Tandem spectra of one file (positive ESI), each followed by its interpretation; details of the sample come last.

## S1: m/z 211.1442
211.144 999 C11H19N2O2+ precursor
86.097 176 C5H12N+
183.149 120 C10H19N2O+ (CO lost)
193.134 70 C11H17N2O+ (H2O lost)
98.060 48 C5H8NO+
168.049 48
138.128 44 C9H16N+ (C2H3NO2 lost)
177.055 39
114.091 36 C6H12NO+ (C5H7NO lost)
155.154 29 C9H19N2+ (C2O2 lost)
149.107 24 C9H13N2+ (C2H6O2 lost)
151.123 23 C9H15N2+ (C2H4O2 lost)
193.096 23
163.123 21 C10H15N2+ (CH4O2 lost)
152.070 20 C8H10NO2+ (C3H9N lost)
194.118 17 C11H16NO2+ (NH3 lost)
166.123 16 C10H16NO+ (CH3NO lost)
151.087 13 C8H11N2O+ (C3H8O lost)
86.060 10 C4H8NO+
154.073 10
151.076 7 C9H11O2+ (C2H8N2 lost)
146.055 7
183.113 6
175.123 6
169.076 6
127.087 6
127.050 5
165.102 5
137.049 5
Result: Likely formula C11H18N2O2 ([M+H]+, ion C11H19N2O2+). Estimated probability 0.72. Elutes at 163 s.

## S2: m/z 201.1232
201.123 999 C9H17N2O3+ precursor
100.040 979 C4H6NO2+
84.081 568 C5H10N+
154.086 256 C8H12NO2+ (CH5NO lost)
165.102 250 C9H13N2O+ (2 H2O lost)
112.039 233 C5H6NO2+ (C4H11NO lost)
137.107 186 C8H13N2+ (CH2O2 + H2O lost)
138.091 171 C8H12NO+ (CH5NO2 lost)
84.045 123 C4H6NO+
140.070 105 C7H10NO2+ (C2H7NO lost)
168.102 87
122.096 78 C8H12N+ (CH5NO3 lost)
120.081 55 C8H10N+ (CH7NO3 lost)
102.092 53 C5H12NO+ (C4H5NO2 lost)
130.050 30
112.076 20
148.075 19
80.050 19
82.066 17
128.951 17
183.112 17
124.076 15
129.953 12
166.086 12
110.097 11
155.974 10
Result: The ion is C9H17N2O3+. Estimated probability 0.99. Elutes at 188 s.

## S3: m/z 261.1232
261.123 999 C14H17N2O3+ precursor
136.076 784 C8H10NO+
107.049 226 C7H7O+
155.081 139 C7H11N2O2+
98.060 115 C5H8NO+
233.128 99 C13H17N2O2+ (CO lost)
154.073 56
147.044 49 C9H7O2+
120.081 47
113.071 33 C5H9N2O+
188.107 30 C12H14NO+ (C2H3NO2 lost)
119.049 26 C8H7O+
91.055 19
86.061 18
Result: C14H16N2O3, [M+H]+: cyclo(tyrosyl-prolyl) or an isomer (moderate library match). O=C1C(Cc2ccc(O)cc2)N=C(O)C2CCCN12. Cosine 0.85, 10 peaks. Elutes at 169 s.

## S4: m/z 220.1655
175.108 999 C7H15N2O3+ (C2H7N lost)
115.087 477 C5H11N2O+
97.076 299 C5H9N2+
133.097 148 C5H13N2O2+ (C4H9NO lost)
80.050 72 C5H6N+
98.060 29
86.097 25
86.060 20
96.081 18
128.107 13
82.066 11
Result: The ion is C9H22N3O3+. Estimated probability 1.00. Elutes at 170 s.

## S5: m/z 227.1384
227.139 999 C11H19N2O3+ precursor
86.097 450 C5H12N+
185.128 228
86.061 195 C4H8NO+
209.128 91
114.055 88 C5H8NO2+
199.144 74 C10H19N2O2+ (CO lost)
181.133 71 C10H17N2O+ (CH2O2 lost)
168.102 71
90.977 64
100.040 56
153.138 54 C9H17N2+ (C2H2O3 lost)
163.095 52
125.071 42
136.112 28 C9H14N+ (C2H5NO3 lost)
114.092 27 C6H12NO+
209.107 21
151.075 16
182.117 12
210.113 10
153.066 10
143.081 8 C6H11N2O2+ (C5H8O lost)
158.964 8
92.058 6
162.091 6
167.118 6
154.123 6
80.050 6
124.112 5
91.054 5
Result: Formula C11H18N2O3, ion [M+H]+. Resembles cyclo(L-Leu-L-4-Hyp) (CC(C)CC1NC(=O)C2CC(O)CN2C1=O) but not peak for peak; possibly an isomer. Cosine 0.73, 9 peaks. Elutes at 188 s.

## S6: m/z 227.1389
185.128 999 C9H17N2O2+ (C2H2O lost)
227.139 660 C11H19N2O3+ precursor
168.102 291 C9H14NO2+ (C2H5NO lost)
100.040 260 C4H6NO2+
86.097 229 C5H12N+
86.060 61 C4H8NO+
181.133 43 C10H17N2O+ (CH2O2 lost)
114.055 33
199.144 32
113.071 29
209.128 26
153.138 23
90.977 20
136.112 15
112.039 12
Result: The ion is C11H19N2O3+. Estimated probability 0.99. Elutes at 169 s.

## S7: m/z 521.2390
261.123 999 C14H17N2O3+
120.081 343 C8H10N+
86.061 154 C4H8NO+
215.118 153 C13H15N2O+
187.123 76 C12H15N2+
233.128 76 C13H17N2O2+
243.112 27
170.096 21
Result: The ion is C28H33N4O6+. Estimated probability 1.00. Elutes at 188 s.

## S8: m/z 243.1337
201.123 999 C9H17N2O3+ (C2H2O lost)
100.040 241 C4H6NO2+
165.102 189 C9H13N2O+ (C2H6O3 lost)
243.134 178 C11H19N2O4+ precursor
84.081 165 C5H10N+
154.086 123 C8H12NO2+ (C3H7NO2 lost)
112.039 63 C5H6NO2+
137.107 63 C8H13N2+
138.091 62 C8H12NO+
122.096 33 C8H12N+
140.070 28 C7H10NO2+
183.113 23 C9H15N2O2+ (C2H4O2 lost)
168.102 22 C9H14NO2+ (C2H5NO2 lost)
84.045 21
120.081 18
102.092 11
Result: C11H18N2O4, seen as [M+H]+. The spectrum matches UNII-73HDP58ZFK, CC(=O)N(O)CCCCCN1C(=O)CCC1=O (MSI level 2). Alternative with the same formula: CC(=O)N(O)CCCCCn1c(O)ccc1O. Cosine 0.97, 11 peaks. Elutes at 185 s.

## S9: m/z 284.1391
267.112 999 C16H15N2O2+ (NH3 lost)
249.102 961 C16H13N2O+ (H2O + NH3 lost)
284.139 840 C16H18N3O2+ precursor
237.102 233 C15H13N2O+ (CH5NO lost)
223.122 102 C15H15N2+ (CH3NO2 lost)
221.107 94 C15H13N2+ (CH5NO2 lost)
266.128 82 C16H16N3O+ (H2O lost)
223.087 57 C14H11N2O+ (C2H7NO lost)
182.083 15
206.083 12
209.107 10
Result: Likely formula C16H17N3O2 ([M+H]+, ion C16H18N3O2+). Estimated probability 0.94. Elutes at 179 s.

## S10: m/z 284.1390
249.102 999 C16H13N2O+ (H2O + NH3 lost)
267.112 985 C16H15N2O2+ (NH3 lost)
284.139 775 C16H18N3O2+ precursor
237.102 231 C15H13N2O+ (CH5NO lost)
223.123 109 C15H15N2+ (CH3NO2 lost)
221.107 103 C15H13N2+ (CH5NO2 lost)
130.065 93 C9H8N+
164.093 80
266.129 67 C16H16N3O+ (H2O lost)
170.060 29
207.092 19
182.084 16
121.065 16
206.084 13
209.108 10
Result: Likely formula C16H17N3O2 ([M+H]+, ion C16H18N3O2+). Estimated probability 0.94. Elutes at 174 s.

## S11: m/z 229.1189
187.108 999 C8H15N2O3+ (C2H2O lost)
211.086 500
140.070 180 C7H10NO2+ (C3H7NO2 lost)
154.086 164 C8H12NO2+ (C2H5NO2 lost)
123.092 160 C7H11N2+
182.084 143
151.086 137 C8H11N2O+ (C2H6O3 lost)
229.118 107 C10H17N2O4+ precursor
100.040 65 C4H6NO2+
112.040 55 C5H6NO2+
169.097 50 C8H13N2O2+ (C2H4O2 lost)
124.076 46 C7H10NO+
165.102 29
88.076 27
133.076 23
164.942 22
163.940 20
183.092 20
108.081 19
106.065 17
84.045 17
112.076 14
182.952 13
181.950 12
108.045 12
Result: Likely formula C10H16N2O4 ([M+H]+, ion C10H17N2O4+). Estimated probability 0.91. Elutes at 158 s.
Chance of each structure for C10H16N2O4 [M+H]+: CC(=O)N(O)CCCCN1C(=O)CCC1=O (in silico) (0.19); something else (0.81)

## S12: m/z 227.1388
227.139 999 C11H19N2O3+ precursor
86.097 515 C5H12N+
86.061 271 C4H8NO+
181.133 136 C10H17N2O+ (CH2O2 lost)
153.138 104 C9H17N2+ (C2H2O3 lost)
114.055 81 C5H8NO2+
199.144 76 C10H19N2O2+ (CO lost)
209.128 32 C11H17N2O2+ (H2O lost)
136.112 30 C9H14N+ (C2H5NO3 lost)
185.128 29 C9H17N2O2+ (C2H2O lost)
114.091 26 C6H12NO+
124.112 13
143.081 10
210.112 8
168.102 8
182.118 7
100.040 6
Result: The ion is C11H19N2O3+. Estimated probability 1.00. Elutes at 175 s.

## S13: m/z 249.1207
249.121 999 C11H18N2NaO3+ precursor
158.060 308 C10H8NO+ (CH10NNaO2 lost)
231.113 128
91.055 117 C7H7+
146.060 67 C9H8NO+
203.118 52
175.086 49 C10H11N2O+ (CH7NaO2 lost)
120.081 33 C8H10N+
130.065 28 C9H8N+
157.076 19 C10H9N2+ (CH9NaO3 lost)
75.100 14
160.112 14 C11H14N+ (H4NNaO3 lost)
158.097 10
150.066 8
84.082 8
186.093 8
120.056 6
139.934 6
Result: Likely formula C11H18N2O3 ([M+Na]+, ion C11H18N2NaO3+). Another ion of the same compound would help confirm this. Estimated probability 0.91. Elutes at 177 s.

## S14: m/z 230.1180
107.049 999 C7H7O+
230.117 330 C14H16NO2+ precursor
124.076 243 C7H10NO+
182.101 65
212.107 60 C14H14NO+ (H2O lost)
136.076 42 C8H10NO+ (C6H6O lost)
184.076 17
202.108 16
188.110 14
126.074 13
212.089 12
104.062 11
181.096 10
Result: The ion is C14H16NO2+. Estimated probability 1.00. Elutes at 169 s.

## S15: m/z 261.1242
261.123 999 C14H17N2O3+ precursor
136.076 577 C8H10NO+
197.128 389
107.049 289 C7H7O+
201.123 228
102.092 176 C5H12NO+
243.134 153
155.081 146 C7H11N2O2+
233.128 134 C13H17N2O2+ (CO lost)
84.081 120 C5H10N+
144.102 88
219.134 67
154.074 63 C7H10N2O2+•
147.044 56 C9H7O2+
120.081 49 C8H10N+
188.107 41 C12H14NO+ (C2H3NO2 lost)
98.060 39 C5H8NO+
113.071 37 C5H9N2O+
100.040 33 C4H6NO2+
169.133 30
165.102 27 C9H13N2O+ (C5H4O2 lost)
161.128 22
119.049 20
154.086 20
86.060 19
141.102 18
91.055 17
194.940 15
119.118 14
88.040 13
153.066 11
164.070 10
85.089 9
114.055 8
212.951 8
216.102 8
Result: [M+H]+ of C14H16N2O3: cyclo(tyrosyl-prolyl), O=C1NC(Cc2ccc(O)cc2)C(=O)N2CCCC12, or an isomer much like it. Estimated probability 0.94. Elutes at 157 s.
Chance of each structure for C14H16N2O3 [M+H]+: cyclo(tyrosyl-prolyl), O=C1NC(Cc2ccc(O)cc2)C(=O)N2CCCC12 (0.49); something else (0.51)

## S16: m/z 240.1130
181.076 999 C12H9N2+ (C2H5NO lost)
240.113 791 C14H14N3O+ precursor
169.076 138 C11H9N2+ (C3H5NO lost)
198.102 125 C12H12N3+ (C2H2O lost)
222.102 19
121.065 18
154.065 18
180.102 13
Result: Likely formula C14H13N3O ([M+H]+, ion C14H14N3O+). Estimated probability 0.97. Elutes at 176 s.
Chance of each structure for C14H13N3O [M+H]+: CC(=O)NCc1nccc2c1[nH]c1ccccc12 (in silico) (0.10); N-(4-quinoxalin-6-ylbut-3-ynyl)acetamide, CC(=O)NCCC#Cc1ccc2nccnc2c1 (0.05); N-(4-quinoxalin-2-ylbut-3-ynyl)acetamide, CC(=O)NCCC#Cc1cnc2ccccc2n1 (0.04); something else (0.81)

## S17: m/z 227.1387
227.139 999 C11H19N2O3+ precursor
86.097 511 C5H12N+
86.061 270 C4H8NO+
181.133 152 C10H17N2O+ (CH2O2 lost)
153.138 113 C9H17N2+ (C2H2O3 lost)
199.144 80 C10H19N2O2+ (CO lost)
114.055 79 C5H8NO2+
209.128 45 C11H17N2O2+ (H2O lost)
136.112 27 C9H14N+ (C2H5NO3 lost)
114.091 23 C6H12NO+
185.128 18
124.112 12
125.071 9
182.119 8
210.112 6
143.082 6
90.977 6
Result: The ion is C11H19N2O3+. Estimated probability 1.00. Elutes at 180 s.

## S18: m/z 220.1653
175.108 999 C7H15N2O3+ (C2H7N lost)
115.087 485 C5H11N2O+
97.076 305 C5H9N2+
133.097 157 C5H13N2O2+ (C4H9NO lost)
80.050 80 C5H6N+
202.084 53
86.097 27
98.060 25
86.060 23
82.065 16
96.081 13
140.094 11
Result: The ion is C9H22N3O3+. Estimated probability 1.00. Elutes at 175 s.

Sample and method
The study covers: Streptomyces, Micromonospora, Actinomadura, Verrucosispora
Acquired on: Q Exactive
Study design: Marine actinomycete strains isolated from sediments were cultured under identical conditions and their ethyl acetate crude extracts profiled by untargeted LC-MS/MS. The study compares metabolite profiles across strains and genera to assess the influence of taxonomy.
This injection: medium: medium A1; extract: ethyl acetate; method: Q Exactive, C18, positive mode; time: 7 days; strain: PTE-024; material: bacterial culture crude extract
Data set: Bacterial extracts from Spur Estremadura
